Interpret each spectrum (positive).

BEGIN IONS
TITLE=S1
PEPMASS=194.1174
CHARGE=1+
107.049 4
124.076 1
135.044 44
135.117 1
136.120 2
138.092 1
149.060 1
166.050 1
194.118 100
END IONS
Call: Ion formula C11H16NO2+; adduct and structure open. Eluted at 3.6 min.
Assigned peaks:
107.049: C7H7O+ (loss of C4H9NO)
135.044: C8H7O2+ (loss of C3H9N)
194.118: precursor

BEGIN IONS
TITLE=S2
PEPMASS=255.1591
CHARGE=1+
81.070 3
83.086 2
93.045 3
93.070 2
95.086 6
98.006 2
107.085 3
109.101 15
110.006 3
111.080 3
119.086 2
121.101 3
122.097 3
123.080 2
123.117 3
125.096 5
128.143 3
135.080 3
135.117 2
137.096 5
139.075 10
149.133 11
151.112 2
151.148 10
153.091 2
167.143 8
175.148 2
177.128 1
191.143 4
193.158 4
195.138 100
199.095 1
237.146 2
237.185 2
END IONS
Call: Ion formula C14H23O4+; adduct and structure open. Eluted at 3.8 min.
Assigned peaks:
95.086: C7H11+ (loss of C7H12O4)
109.101: C8H13+ (loss of C6H10O4)
125.096: C8H13O+ (loss of C6H10O3)
137.096: C9H13O+ (loss of C5H10O3)
139.075: C8H11O2+ (loss of C6H12O2)
149.133: C11H17+ (loss of C3H6O4)
151.148: C11H19+ (loss of C3H4O4)
167.143: C11H19O+ (loss of C3H4O3)
191.143: C13H19O+ (loss of CH2O2 + H2O)
195.138: C12H19O2+ (loss of C2H4O2)

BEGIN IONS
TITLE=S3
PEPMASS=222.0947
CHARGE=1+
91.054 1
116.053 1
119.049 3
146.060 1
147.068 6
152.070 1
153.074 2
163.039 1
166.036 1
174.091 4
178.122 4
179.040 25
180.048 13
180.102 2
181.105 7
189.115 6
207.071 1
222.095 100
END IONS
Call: C12H16NOS+; most likely C12H15NOS as [M+H]+. No structure assigned. Eluted at 3.7 min.
Assigned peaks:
119.049: C8H7O+ (loss of C4H9NS)
147.068: C9H9NO+•
153.074: C9H13S+ (loss of C3H3NO)
174.091: C11H12NO+ (loss of CH4S)
178.122: C11H16NO+ (loss of CS)
179.040: C9H9NOS+•
180.048: C9H10NOS+ (loss of C3H6)
189.115: C12H15NO+•
222.095: precursor
Candidates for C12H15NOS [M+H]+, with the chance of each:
11% 1-isothiocyanato-4-methoxy-2-methyl-5-propan-2-ylbenzene, COc1cc(C)c(N=C=S)cc1C(C)C
89% something else

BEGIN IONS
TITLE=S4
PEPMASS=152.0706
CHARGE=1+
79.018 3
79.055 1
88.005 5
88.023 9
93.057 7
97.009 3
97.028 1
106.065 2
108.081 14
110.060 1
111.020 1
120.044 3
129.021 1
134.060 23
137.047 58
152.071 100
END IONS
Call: Ion formula C8H10NO2+; adduct and structure open. Possibly formed in the source. Eluted at 3.7 min.
Assigned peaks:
79.018: C5H3O+ (loss of C3H7NO)
93.057: C6H7N+•
108.081: C7H10N+ (loss of CO2)
120.044: C7H6NO+ (loss of CH4O)
134.060: C8H8NO+ (loss of H2O)
137.047: C7H7NO2+•
152.071: precursor

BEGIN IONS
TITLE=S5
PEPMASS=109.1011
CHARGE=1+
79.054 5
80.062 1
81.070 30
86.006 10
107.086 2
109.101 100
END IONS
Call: Ion formula C8H13+; adduct and structure open. Eluted at 3.7 min.
Assigned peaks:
79.054: C6H7+ (loss of C2H6)
81.070: C6H9+ (loss of C2H4)
109.101: precursor
Candidates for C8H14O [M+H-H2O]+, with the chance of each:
7% bicyclo[4.2.0]octan-1-ol, OC12CCCCC1CC2
3% 1-prop-1-enylcyclopentan-1-ol, CC=CC1(O)CCCC1
90% something else

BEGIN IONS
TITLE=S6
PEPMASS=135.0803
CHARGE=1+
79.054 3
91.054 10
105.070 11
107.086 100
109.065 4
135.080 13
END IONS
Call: Ion formula C9H11O+; adduct and structure open. Eluted at 3.7 min.
Assigned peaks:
91.054: C7H7+ (loss of C2H4O)
105.070: C8H9+ (loss of CH2O)
107.086: C8H11+ (loss of CO)
109.065: C7H9O+ (loss of C2H2)
135.080: precursor

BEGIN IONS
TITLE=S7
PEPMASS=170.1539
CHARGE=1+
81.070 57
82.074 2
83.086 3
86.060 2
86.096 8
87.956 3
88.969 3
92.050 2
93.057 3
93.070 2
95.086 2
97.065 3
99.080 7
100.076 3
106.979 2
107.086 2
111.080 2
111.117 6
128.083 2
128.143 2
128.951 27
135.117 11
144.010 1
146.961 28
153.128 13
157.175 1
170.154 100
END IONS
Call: Ion formula C10H20NO+; adduct and structure open. Eluted at 3.8 min.
Assigned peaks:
81.070: C6H9+ (loss of C4H11NO)
83.086: C6H11+ (loss of C4H9NO)
86.096: C5H12N+ (loss of C5H8O)
97.065: C6H9O+ (loss of C4H11N)
99.080: C6H11O+ (loss of C4H9N)
100.076: C5H10NO+ (loss of C5H10)
111.117: C8H15+ (loss of C2H5NO)
135.117: C10H15+ (loss of H2O + NH3)
153.128: C10H17O+ (loss of NH3)
170.154: precursor

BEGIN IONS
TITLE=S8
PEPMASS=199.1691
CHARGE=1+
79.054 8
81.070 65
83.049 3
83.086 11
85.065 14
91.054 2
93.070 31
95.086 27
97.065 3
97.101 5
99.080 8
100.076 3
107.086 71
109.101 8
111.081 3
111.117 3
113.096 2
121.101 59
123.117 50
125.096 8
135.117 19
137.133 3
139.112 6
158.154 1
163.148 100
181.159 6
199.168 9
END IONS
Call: C12H23O2+; most likely C12H22O2 as [M+H]+. No structure assigned. Eluted at 3.9 min.
Assigned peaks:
79.054: C6H7+ (loss of C6H16O2)
81.070: C6H9+ (loss of C6H14O2)
83.086: C6H11+ (loss of C6H12O2)
85.065: C5H9O+ (loss of C7H14O)
93.070: C7H9+ (loss of C5H14O2)
95.086: C7H11+ (loss of C5H12O2)
97.101: C7H13+ (loss of C5H10O2)
99.080: C6H11O+ (loss of C6H12O)
107.086: C8H11+ (loss of C4H12O2)
109.101: C8H13+ (loss of C4H10O2)
121.101: C9H13+ (loss of C3H10O2)
123.117: C9H15+ (loss of C3H8O2)
125.096: C8H13O+ (loss of C4H10O)
135.117: C10H15+ (loss of C2H8O2)
139.112: C9H15O+ (loss of C3H8O)
163.148: C12H19+ (loss of 2 H2O)
181.159: C12H21O+ (loss of H2O)
199.168: precursor

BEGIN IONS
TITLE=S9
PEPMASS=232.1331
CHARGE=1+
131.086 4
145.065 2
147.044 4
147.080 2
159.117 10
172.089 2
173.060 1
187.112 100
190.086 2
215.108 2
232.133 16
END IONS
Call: Ion formula C14H18NO2+; adduct and structure open. Eluted at 3.6 min.
Assigned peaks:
147.044: C9H7O2+ (loss of C5H11N)
159.117: C12H15+ (loss of C2H3NO2)
187.112: C13H15O+ (loss of CH3NO)
232.133: precursor

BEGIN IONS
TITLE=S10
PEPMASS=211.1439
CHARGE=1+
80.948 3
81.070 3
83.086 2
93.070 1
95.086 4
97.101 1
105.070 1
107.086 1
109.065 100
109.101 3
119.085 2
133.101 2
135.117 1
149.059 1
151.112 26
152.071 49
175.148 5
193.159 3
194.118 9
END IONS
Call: Ion formula C11H19N2O2+; adduct and structure open. Eluted at 3.7 min.
Assigned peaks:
95.086: C7H11+ (loss of C4H8N2O2)
109.065: C7H9O+ (loss of C4H10N2O)
151.112: C10H15O+ (loss of CH4N2O)
152.071: C8H10NO2+ (loss of C3H9N)
194.118: C11H16NO2+ (loss of NH3)

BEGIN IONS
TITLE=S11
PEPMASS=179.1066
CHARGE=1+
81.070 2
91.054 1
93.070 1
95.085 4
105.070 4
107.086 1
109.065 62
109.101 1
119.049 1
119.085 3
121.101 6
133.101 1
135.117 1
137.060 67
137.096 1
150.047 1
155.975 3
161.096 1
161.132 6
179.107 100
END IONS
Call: Ion formula C11H15O2+; adduct and structure open. Eluted at 3.7 min.
Assigned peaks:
95.085: C7H11+ (loss of C4H4O2)
105.070: C8H9+ (loss of C3H6O2)
109.065: C7H9O+ (loss of C4H6O)
119.085: C9H11+ (loss of C2H4O2)
121.101: C9H13+ (loss of C2H2O2)
137.060: C8H9O2+ (loss of C3H6)
179.107: precursor

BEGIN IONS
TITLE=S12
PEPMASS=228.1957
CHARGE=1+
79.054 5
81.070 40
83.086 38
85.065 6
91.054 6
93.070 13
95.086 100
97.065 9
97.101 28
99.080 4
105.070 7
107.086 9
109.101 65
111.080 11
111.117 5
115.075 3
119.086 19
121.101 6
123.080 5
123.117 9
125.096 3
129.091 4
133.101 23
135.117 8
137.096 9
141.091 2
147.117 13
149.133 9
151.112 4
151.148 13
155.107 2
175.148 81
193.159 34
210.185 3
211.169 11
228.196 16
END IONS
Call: Ion formula C13H26NO2+; adduct and structure open. Likely class: Fatty Acyls. Eluted at 3.7 min.
Assigned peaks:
79.054: C6H7+ (loss of C7H19NO2)
81.070: C6H9+ (loss of C7H17NO2)
83.086: C6H11+ (loss of C7H15NO2)
85.065: C5H9O+ (loss of C8H17NO)
91.054: C7H7+ (loss of C6H19NO2)
93.070: C7H9+ (loss of C6H17NO2)
95.086: C7H11+ (loss of C6H15NO2)
97.065: C6H9O+ (loss of C7H17NO)
97.101: C7H13+ (loss of C6H13NO2)
105.070: C8H9+ (loss of C5H17NO2)
107.086: C8H11+ (loss of C5H15NO2)
109.101: C8H13+ (loss of C5H13NO2)
111.080: C7H11O+ (loss of C6H15NO)
111.117: C8H15+ (loss of C5H11NO2)
119.086: C9H11+ (loss of C4H15NO2)
121.101: C9H13+ (loss of C4H13NO2)
123.080: C8H11O+ (loss of C5H15NO)
123.117: C9H15+ (loss of C4H11NO2)
133.101: C10H13+ (loss of C3H13NO2)
135.117: C10H15+ (loss of C3H11NO2)
147.117: C11H15+ (loss of C2H11NO2)
149.133: C11H17+ (loss of C2H9NO2)
151.148: C11H19+ (loss of C2H7NO2)
175.148: C13H19+ (loss of 2 H2O + NH3)
193.159: C13H21O+ (loss of H2O + NH3)
211.169: C13H23O2+ (loss of NH3)
228.196: precursor

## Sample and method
Source: Homo sapiens
MS platform: Q Exactive
Clinical group: no disease reported
Material: tooth powder
Method: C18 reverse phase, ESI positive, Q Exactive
Extract: methanol-water (1:1)
Data set: phase2 1000 teeth
Keywords: Teeth, Stains
Repository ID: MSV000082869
